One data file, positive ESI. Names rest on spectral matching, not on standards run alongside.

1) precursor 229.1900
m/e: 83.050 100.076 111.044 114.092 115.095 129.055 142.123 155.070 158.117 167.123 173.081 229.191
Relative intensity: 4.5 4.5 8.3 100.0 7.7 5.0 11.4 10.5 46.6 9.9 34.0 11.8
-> C12H25N2O2+; most likely C12H24N2O2 as [M+H]+. No structure assigned. Estimated probability 0.91. Elutes at 0.4 min.
Annotated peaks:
- 83.050 = C5H7O+ (C7H18N2O lost)
- 100.076 = C5H10NO+ (C7H15NO lost)
- 111.044 = C6H7O2+ (C6H18N2 lost)
- 114.092 = C6H12NO+ (C6H13NO lost)
- 142.123 = C8H16NO+ (C4H9NO lost)
- 158.117 = C8H16NO2+ (C4H9N lost)
- 229.191 = precursor

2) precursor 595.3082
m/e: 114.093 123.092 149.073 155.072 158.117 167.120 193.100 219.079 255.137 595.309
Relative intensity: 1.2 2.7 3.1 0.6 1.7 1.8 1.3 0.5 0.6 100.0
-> C26H52KO12+; most likely C26H52O12 as [M+K]+. No structure assigned. Class: Organooxygen compounds. Another ion of the same compound would help confirm this. Estimated probability 0.91. Elutes at 3.6 min.
Annotated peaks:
- 149.073 = C8H14K+
- 167.120 = C9H20K+
- 595.309 = precursor

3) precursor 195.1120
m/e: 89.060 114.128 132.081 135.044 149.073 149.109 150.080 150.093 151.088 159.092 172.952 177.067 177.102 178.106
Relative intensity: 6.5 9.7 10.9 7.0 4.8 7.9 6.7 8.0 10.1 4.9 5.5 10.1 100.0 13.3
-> Best ion formula, uncertain: C10H15N2O2+. Another ion of the same compound would help confirm this. Estimated probability 0.80. Elutes at 1.2 min.
Annotated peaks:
- 132.081 = C9H10N+ (CH5NO2 lost)
- 135.044 = C8H7O2+ (C2H8N2 lost)
- 149.073 = C8H9N2O+ (C2H6O lost)
- 150.093 = C9H12NO+ (CH3NO lost)
- 151.088 = C8H11N2O+ (C2H4O lost)
- 159.092 = C10H11N2+ (2 H2O lost)
- 177.102 = C10H13N2O+ (H2O lost)

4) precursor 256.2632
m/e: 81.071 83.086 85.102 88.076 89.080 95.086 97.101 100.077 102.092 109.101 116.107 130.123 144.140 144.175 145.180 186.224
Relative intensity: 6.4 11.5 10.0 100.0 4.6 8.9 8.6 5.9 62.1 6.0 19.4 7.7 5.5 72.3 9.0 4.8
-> C16H33NO, [M+H]+: Palmitamide or an isomer (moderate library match). CCCCCCCCCCCCCCCC(N)=O Lipid shorthand: FA 16:0 amide. Branching and double-bond position are not determined by this spectrum. (Lipids and lipid-like molecules / Fatty Acyls). Elutes at 7.6 min.
Annotated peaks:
- 81.071 = C6H9+ (C10H25NO lost)
- 83.086 = C6H11+ (C10H23NO lost)
- 85.102 = C6H13+ (C10H21NO lost)
- 88.076 = C4H10NO+ (C12H24 lost)
- 95.086 = C7H11+ (C9H23NO lost)
- 97.101 = C7H13+ (C9H21NO lost)
- 100.077 = C5H10NO+ (C11H24 lost)
- 102.092 = C5H12NO+ (C11H22 lost)
- 109.101 = C8H13+ (C8H21NO lost)
- 116.107 = C6H14NO+ (C10H20 lost)
- 130.123 = C7H16NO+ (C9H18 lost)
- 144.140 = C8H18NO+ (C8H16 lost)

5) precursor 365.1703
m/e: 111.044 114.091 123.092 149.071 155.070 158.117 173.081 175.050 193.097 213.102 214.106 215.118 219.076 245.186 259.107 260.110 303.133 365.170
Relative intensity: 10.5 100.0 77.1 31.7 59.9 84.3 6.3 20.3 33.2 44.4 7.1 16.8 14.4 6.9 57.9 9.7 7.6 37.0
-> The ion is C18H25N2O6+. Estimated probability 0.91. Elutes at 2.7 min.
Annotated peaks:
- 111.044 = C6H7O2+
- 114.091 = C6H12NO+
- 123.092 = C7H11N2+
- 149.071 = C8H9N2O+
- 158.117 = C8H16NO2+
- 173.081 = C8H13O4+ (C10H12N2O2 lost)
- 175.050 = C9H7N2O2+ (C9H18O4 lost)
- 193.097 = C10H13N2O2+ (C8H12O4 lost)
- 213.102 = C13H13N2O+ (C5H12O5 lost)
- 215.118 = C13H15N2O+ (C5H10O5 lost)
- 219.076 = C11H11N2O3+ (C7H14O3 lost)
- 259.107 = C14H15N2O3+ (C4H10O3 lost)
- 303.133 = C16H19N2O4+ (C2H6O2 lost)
- 365.170 = precursor

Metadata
Source: Homo sapiens
Mass spectrometer: Q Exactive
Preparation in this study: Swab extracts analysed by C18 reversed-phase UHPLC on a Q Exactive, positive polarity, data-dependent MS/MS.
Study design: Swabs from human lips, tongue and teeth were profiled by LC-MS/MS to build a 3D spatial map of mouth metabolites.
Method: C18 RP-UHPLC, Q Exactive, positive mode
Material: mouth swab
Title: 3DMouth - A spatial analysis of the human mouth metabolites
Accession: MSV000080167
